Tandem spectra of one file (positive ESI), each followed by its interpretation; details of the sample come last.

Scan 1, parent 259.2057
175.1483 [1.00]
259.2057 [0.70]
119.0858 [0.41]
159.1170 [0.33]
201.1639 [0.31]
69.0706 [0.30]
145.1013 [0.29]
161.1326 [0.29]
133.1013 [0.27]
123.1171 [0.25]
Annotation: Ion formula C18H27O+; adduct and structure open. Class: Prenol lipids. (p = 1.00). tR 644 s.
Fragment ions: 69.0706 = C5H9+; 119.0858 = C9H11+; 123.1171 = C9H15+; 133.1013 = C10H13+; 145.1013 = C11H13+; 159.1170 = C12H15+; 161.1326 = C12H17+ (C6H10O lost); 175.1483 = C13H19+ (C5H8O lost); 201.1639 = C15H21+ (C3H6O lost); 259.2057 = precursor

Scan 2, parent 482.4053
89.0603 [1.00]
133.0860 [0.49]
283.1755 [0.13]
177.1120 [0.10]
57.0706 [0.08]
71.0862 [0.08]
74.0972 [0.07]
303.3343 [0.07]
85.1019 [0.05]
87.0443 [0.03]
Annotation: Likely formula C25H52O7 ([M+NH4]+, ion C25H56NO7+). Class: Organooxygen compounds. (p = 0.90). tR 644 s.
Fragment ions: 57.0706 = C4H9+; 71.0862 = C5H11+; 85.1019 = C6H13+; 283.1755 = C12H27O7+
Chance of each structure for C25H52O7 [M+NH4]+: CCCCCCCCCCCCCOCCOCCOCCOCCOCCOCCO (28%); CCCCCCCCCCCC(C)OCCOCCOCCOCCOCCOCCO (in silico) (6%); none of these (66%)

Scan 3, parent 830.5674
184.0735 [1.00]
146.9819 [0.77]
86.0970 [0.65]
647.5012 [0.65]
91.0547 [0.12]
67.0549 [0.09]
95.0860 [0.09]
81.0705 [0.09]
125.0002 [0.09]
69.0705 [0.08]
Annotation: Ion formula C46H82NNaO8P+; adduct and structure open. Class: Glycerophospholipids. (p = 0.92). tR 645 s.
Fragment ions: 67.0549 = C5H7+; 69.0705 = C5H9+; 81.0705 = C6H9+; 86.0970 = C5H12N+; 91.0547 = C7H7+; 95.0860 = C7H11+; 146.9819 = C2H5NaO4P+; 647.5012 = C34H73NaO7P+

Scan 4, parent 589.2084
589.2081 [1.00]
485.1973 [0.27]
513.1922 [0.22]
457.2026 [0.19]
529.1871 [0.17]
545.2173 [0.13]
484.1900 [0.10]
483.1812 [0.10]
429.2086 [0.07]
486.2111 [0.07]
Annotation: Unknown. tR 650 s.

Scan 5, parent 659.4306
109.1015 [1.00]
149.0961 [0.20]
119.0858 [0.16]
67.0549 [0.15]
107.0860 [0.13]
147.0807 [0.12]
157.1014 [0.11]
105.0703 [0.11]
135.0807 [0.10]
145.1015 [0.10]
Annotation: Level 2: Fucoxanthin | C42H58O6 | [M+H]+ | C(=CC=C(C)C=CC=C(C)C=C=C1C(C)(C)CC(OC(C)=O)CC1(C)O)C=C(C)C=CC=C(C)C(=O)CC12OC1(C)CC(O)CC2(C)C. tR 651 s.
Fragment ions: 67.0549 = C5H7+; 105.0703 = C8H9+; 107.0860 = C8H11+; 109.1015 = C8H13+; 119.0858 = C9H11+; 135.0807 = C9H11O+; 145.1015 = C11H13+; 147.0807 = C10H11O+; 149.0961 = C10H13O+; 157.1014 = C12H13+

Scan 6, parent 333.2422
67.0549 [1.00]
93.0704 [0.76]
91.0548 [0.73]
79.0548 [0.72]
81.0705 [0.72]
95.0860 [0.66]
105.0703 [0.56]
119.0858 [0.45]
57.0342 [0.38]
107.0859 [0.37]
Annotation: Ion formula C21H33O3+; adduct and structure open. (p = 1.00). tR 652 s.
Fragment ions: 57.0342 = C3H5O+; 67.0549 = C5H7+; 79.0548 = C6H7+; 81.0705 = C6H9+; 91.0548 = C7H7+; 93.0704 = C7H9+; 95.0860 = C7H11+; 105.0703 = C8H9+; 107.0859 = C8H11+; 119.0858 = C9H11+

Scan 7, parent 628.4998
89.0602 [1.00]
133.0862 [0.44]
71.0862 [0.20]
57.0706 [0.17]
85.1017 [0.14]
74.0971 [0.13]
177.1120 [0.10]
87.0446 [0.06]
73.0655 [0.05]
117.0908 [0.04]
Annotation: Ion formula C32H70NO10+; adduct and structure open. (p = 0.99). tR 654 s.
Fragment ions: 57.0706 = C4H9+; 71.0862 = C5H11+; 73.0655 = C4H9O+; 85.1017 = C6H13+; 87.0446 = C4H7O2+; 89.0602 = C4H9O2+; 117.0908 = C6H13O2+; 133.0862 = C6H13O3+; 177.1120 = C8H17O4+

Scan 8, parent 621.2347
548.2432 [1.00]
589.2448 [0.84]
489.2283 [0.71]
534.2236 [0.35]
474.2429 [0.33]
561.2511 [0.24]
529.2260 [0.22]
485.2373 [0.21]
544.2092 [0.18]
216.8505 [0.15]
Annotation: Unknown. tR 656 s.

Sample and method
Organism: Desmarestia viridis
MS platform: Q Exactive HF
Study design: Non-targeted LC-MS/MS of dissolved organic matter from kelp forest seawater (solid phase extracts) and of algal extracts from two sites. Water was sampled at benthos and mid-water positions along a series of numbered positions.
Preparation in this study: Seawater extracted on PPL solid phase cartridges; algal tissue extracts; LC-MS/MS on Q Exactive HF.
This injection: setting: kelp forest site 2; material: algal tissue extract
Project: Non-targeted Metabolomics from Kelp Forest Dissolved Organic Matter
